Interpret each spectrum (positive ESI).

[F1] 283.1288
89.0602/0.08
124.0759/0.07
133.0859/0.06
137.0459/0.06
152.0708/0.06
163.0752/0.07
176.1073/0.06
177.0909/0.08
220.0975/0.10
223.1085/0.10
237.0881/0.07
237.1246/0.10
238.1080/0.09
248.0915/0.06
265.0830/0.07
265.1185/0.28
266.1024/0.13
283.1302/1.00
The ion is C13H19N2O5+. Estimated probability 0.98. Eluted at 1.4 min.
Peaks: 89.0602 C4H9O2+; 124.0759 C7H10NO+; 133.0859 C6H13O3+; 137.0459 C4H9O5+; 152.0708 C8H10NO2+; 163.0752 C10H11O2+; 176.1073 C11H14NO+; 177.0909 C11H13O2+; 220.0975 C12H14NO3+ loss of CH5NO2; 223.1085 C11H15N2O3+ loss of C2H4O2; 237.0881 C11H13N2O4+ loss of C2H6O; 237.1246 C12H17N2O3+ loss of CH2O2; 238.1080 C12H16NO4+ loss of CH3NO; 265.1185 C13H17N2O4+ loss of H2O; 266.1024 C13H16NO5+ loss of NH3; 283.1302 C13H19N2O5+ precursor

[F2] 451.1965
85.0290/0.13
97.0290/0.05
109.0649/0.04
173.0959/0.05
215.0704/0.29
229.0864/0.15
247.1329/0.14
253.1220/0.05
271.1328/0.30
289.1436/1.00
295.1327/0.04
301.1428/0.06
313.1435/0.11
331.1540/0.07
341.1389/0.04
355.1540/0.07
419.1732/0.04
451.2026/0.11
The ion is C23H31O9+. Estimated probability 0.98. Eluted at 8.2 min.
Peaks: 85.0290 C4H5O2+; 97.0290 C5H5O2+; 109.0649 C7H9O+; 173.0959 C12H13O+; 215.0704 C13H11O3+; 229.0864 C14H13O3+; 247.1329 C15H19O3+; 289.1436 C17H21O4+; 341.1389 C20H21O5+; 451.2026 C23H31O9+ precursor

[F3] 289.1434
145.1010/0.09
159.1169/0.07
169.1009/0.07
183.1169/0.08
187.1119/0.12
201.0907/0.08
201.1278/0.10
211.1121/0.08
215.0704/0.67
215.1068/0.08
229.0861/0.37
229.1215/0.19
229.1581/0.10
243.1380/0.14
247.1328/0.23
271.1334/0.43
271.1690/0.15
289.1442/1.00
The ion is C17H21O4+. Estimated probability 0.99. Eluted at 8.2 min.
Peaks: 145.1010 C11H13+; 159.1169 C12H15+; 169.1009 C13H13+; 183.1169 C14H15+; 187.1119 C13H15O+; 201.1278 C14H17O+ loss of C3H4O3; 211.1121 C15H15O+ loss of C2H6O3; 215.0704 C13H11O3+ loss of C4H10O; 215.1068 C14H15O2+ loss of C3H6O2; 229.0861 C14H13O3+ loss of C3H8O; 243.1380 C16H19O2+ loss of CH2O2; 271.1334 C17H19O3+ loss of H2O; 289.1442 C17H21O4+ precursor

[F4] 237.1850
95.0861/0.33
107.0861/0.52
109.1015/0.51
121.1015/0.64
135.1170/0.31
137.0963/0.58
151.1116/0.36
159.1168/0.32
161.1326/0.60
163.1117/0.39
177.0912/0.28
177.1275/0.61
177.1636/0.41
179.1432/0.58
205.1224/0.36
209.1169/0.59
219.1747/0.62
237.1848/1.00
The ion is C15H25O2+. Likely class: Prenol lipids. Estimated probability 1.00. Eluted at 9.3 min.
Peaks: 95.0861 C7H11+; 107.0861 C8H11+; 109.1015 C8H13+; 121.1015 C9H13+; 135.1170 C10H15+; 137.0963 C9H13O+; 151.1116 C10H15O+ loss of C5H10O; 159.1168 C12H15+ loss of C3H10O2; 161.1326 C12H17+ loss of C3H8O2; 163.1117 C11H15O+ loss of C4H10O; 177.1275 C12H17O+ loss of C3H8O; 177.1636 C13H21+ loss of C2H4O2; 179.1432 C12H19O+ loss of C3H6O; 219.1747 C15H23O+ loss of H2O; 237.1848 C15H25O2+ precursor

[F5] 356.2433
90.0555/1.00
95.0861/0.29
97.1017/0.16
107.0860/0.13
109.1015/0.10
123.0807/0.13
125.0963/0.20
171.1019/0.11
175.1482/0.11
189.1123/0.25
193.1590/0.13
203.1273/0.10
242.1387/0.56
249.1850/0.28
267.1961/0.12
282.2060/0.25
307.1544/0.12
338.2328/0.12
C19H34NO5+; most likely C19H33NO5 as [M+H]+. No structure assigned. Likely class: Carboxylic acids and derivatives. Estimated probability 0.91. Eluted at 9.3 min.
Peaks: 90.0555 C3H8NO2+; 95.0861 C7H11+; 97.1017 C7H13+; 107.0860 C8H11+; 109.1015 C8H13+; 123.0807 C8H11O+; 125.0963 C8H13O+; 171.1019 C9H15O3+; 175.1482 C13H19+; 189.1123 C9H17O4+; 193.1590 C13H21O+; 242.1387 C12H20NO4+; 249.1850 C16H25O2+; 267.1961 C16H27O3+ loss of C3H7NO2

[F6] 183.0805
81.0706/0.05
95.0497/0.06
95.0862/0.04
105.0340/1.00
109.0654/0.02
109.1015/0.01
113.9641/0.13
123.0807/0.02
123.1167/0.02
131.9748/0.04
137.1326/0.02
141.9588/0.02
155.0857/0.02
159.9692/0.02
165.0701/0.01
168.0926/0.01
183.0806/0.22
The ion is C13H11O+. Likely class: Benzene and substituted derivatives. Estimated probability 0.98. Eluted at 9.6 min.
Peaks: 95.0497 C6H7O+ loss of C7H4; 105.0340 C7H5O+ loss of C6H6; 183.0806 C13H11O+ precursor

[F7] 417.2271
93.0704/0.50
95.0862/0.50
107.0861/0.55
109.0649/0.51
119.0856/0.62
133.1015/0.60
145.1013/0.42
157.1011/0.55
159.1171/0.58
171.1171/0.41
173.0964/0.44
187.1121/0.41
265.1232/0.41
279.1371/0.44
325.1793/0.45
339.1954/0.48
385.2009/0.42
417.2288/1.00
The ion is C24H33O6+. Estimated probability 0.99. Eluted at 9.8 min.
Peaks: 93.0704 C7H9+; 95.0862 C7H11+; 107.0861 C8H11+; 109.0649 C7H9O+; 119.0856 C9H11+; 133.1015 C10H13+; 145.1013 C11H13+; 157.1011 C12H13+; 159.1171 C12H15+; 171.1171 C13H15+; 173.0964 C12H13O+; 187.1121 C13H15O+; 417.2288 C24H33O6+ precursor

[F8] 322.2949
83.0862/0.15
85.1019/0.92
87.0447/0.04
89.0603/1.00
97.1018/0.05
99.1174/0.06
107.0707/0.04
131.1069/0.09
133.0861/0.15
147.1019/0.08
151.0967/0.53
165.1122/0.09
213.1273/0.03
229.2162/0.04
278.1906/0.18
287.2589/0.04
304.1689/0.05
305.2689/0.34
C17H40NO4+; most likely C17H36O4 as [M+NH4]+. No structure assigned. Likely class: Organooxygen compounds. Estimated probability 0.94. Eluted at 10.4 min.
Chance of each structure for C17H36O4 [M+NH4]+: CCCCCCCCCCOCCOCCOCC(C)O (in silico), p=0.16; something else, p=0.84
Peaks: 83.0862 C6H11+; 85.1019 C6H13+; 87.0447 C4H7O2+; 97.1018 C7H13+; 99.1174 C7H15+; 107.0707 C4H11O3+; 131.1069 C7H15O2+; 147.1019 C7H15O3+; 151.0967 C6H15O4+; 165.1122 C7H17O4+; 229.2162 C14H29O2+ loss of C3H11NO2; 287.2589 C17H35O3+ loss of H2O + NH3

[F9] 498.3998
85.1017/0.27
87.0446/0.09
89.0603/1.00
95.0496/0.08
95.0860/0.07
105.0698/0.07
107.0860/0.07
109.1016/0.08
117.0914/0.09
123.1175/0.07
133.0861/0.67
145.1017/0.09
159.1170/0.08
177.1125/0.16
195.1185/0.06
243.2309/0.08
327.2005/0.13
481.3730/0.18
C25H56NO8+; most likely C25H52O8 as [M+NH4]+. No structure assigned. Likely class: Organooxygen compounds. Estimated probability 0.94. Eluted at 10.5 min.
Chance of each structure for C25H52O8 [M+NH4]+: CCCCCCCCCCCOCCOCCOCCOCCOCCOCCOCCO, p=0.37; something else, p=0.63
Peaks: 85.1017 C6H13+; 87.0446 C4H7O2+; 89.0603 C4H9O2+; 95.0496 C6H7O+; 95.0860 C7H11+; 105.0698 C8H9+; 107.0860 C8H11+; 109.1016 C8H13+; 117.0914 C6H13O2+; 123.1175 C9H15+; 133.0861 C6H13O3+; 145.1017 C11H13+; 159.1170 C12H15+; 177.1125 C8H17O4+; 195.1185 C15H15+

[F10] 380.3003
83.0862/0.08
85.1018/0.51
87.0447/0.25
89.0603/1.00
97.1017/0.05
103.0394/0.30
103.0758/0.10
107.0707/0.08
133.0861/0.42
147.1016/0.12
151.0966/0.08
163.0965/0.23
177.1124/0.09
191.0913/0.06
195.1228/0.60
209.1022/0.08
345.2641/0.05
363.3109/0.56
C19H42NO6+; most likely C19H38O6 as [M+NH4]+. No structure assigned. Likely class: Carboxylic acids and derivatives. Estimated probability 0.97. Eluted at 10.6 min.
Chance of each structure for C19H38O6 [M+NH4]+: 2-[2-[2-(2-undecoxyethoxy)ethoxy]ethoxy]acetic acid, CCCCCCCCCCCOCCOCCOCCOCC(=O)O, p=0.11; something else, p=0.89
Peaks: 83.0862 C6H11+; 85.1018 C6H13+; 87.0447 C4H7O2+; 89.0603 C4H9O2+; 97.1017 C7H13+; 103.0394 C4H7O3+; 103.0758 C5H11O2+; 107.0707 C4H11O3+; 133.0861 C6H13O3+; 147.1016 C7H15O3+; 151.0966 C6H15O4+; 163.0965 C7H15O4+; 177.1124 C8H17O4+; 191.0913 C8H15O5+; 195.1228 C8H19O5+; 209.1022 C8H17O6+; 345.2641 C19H37O5+ loss of H2O + NH3

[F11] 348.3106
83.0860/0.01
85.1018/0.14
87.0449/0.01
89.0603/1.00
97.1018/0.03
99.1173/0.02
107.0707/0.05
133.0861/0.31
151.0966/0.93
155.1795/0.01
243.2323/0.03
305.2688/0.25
Tentative composition C19H42NO4+. Estimated probability 0.62. Eluted at 10.6 min.
Peaks: 85.1018 C6H13+; 107.0707 C4H11O3+; 151.0966 C6H15O4+

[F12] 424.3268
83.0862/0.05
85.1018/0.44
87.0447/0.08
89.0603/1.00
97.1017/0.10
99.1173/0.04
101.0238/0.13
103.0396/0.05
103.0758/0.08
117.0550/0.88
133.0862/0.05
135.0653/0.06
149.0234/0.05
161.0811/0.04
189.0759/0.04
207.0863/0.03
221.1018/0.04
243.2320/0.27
C21H46NO7+; most likely C21H42O7 as [M+NH4]+. No structure assigned. Estimated probability 0.98. Eluted at 11.0 min.
Peaks: 83.0862 C6H11+; 85.1018 C6H13+; 87.0447 C4H7O2+; 89.0603 C4H9O2+; 97.1017 C7H13+; 101.0238 C4H5O3+; 103.0396 C4H7O3+; 103.0758 C5H11O2+; 117.0550 C5H9O3+; 133.0862 C6H13O3+; 135.0653 C5H11O4+; 243.2320 C15H31O2+

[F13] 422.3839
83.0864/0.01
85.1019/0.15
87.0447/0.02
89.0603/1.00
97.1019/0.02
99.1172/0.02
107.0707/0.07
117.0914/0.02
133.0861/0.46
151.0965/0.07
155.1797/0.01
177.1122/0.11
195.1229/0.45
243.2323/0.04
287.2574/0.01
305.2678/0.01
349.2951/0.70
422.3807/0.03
C23H52NO5+; most likely C23H48O5 as [M+NH4]+. No structure assigned. Likely class: Organooxygen compounds. Estimated probability 0.94. Eluted at 11.4 min.
Chance of each structure for C23H48O5 [M+NH4]+: 2-[2-[2-(2-pentadecoxyethoxy)ethoxy]ethoxy]ethanol, CCCCCCCCCCCCCCCOCCOCCOCCOCCO, p=0.52; something else, p=0.48
Peaks: 85.1019 C6H13+; 107.0707 C4H11O3+; 151.0965 C6H15O4+; 195.1229 C8H19O5+; 422.3807 C23H52NO5+ precursor

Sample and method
Source given for the study: environmental samples
MS platform: Q Exactive
Preparation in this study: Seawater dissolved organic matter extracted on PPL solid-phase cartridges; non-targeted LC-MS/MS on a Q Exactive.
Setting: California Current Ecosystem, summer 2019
Extract: PPL solid-phase extraction
Material: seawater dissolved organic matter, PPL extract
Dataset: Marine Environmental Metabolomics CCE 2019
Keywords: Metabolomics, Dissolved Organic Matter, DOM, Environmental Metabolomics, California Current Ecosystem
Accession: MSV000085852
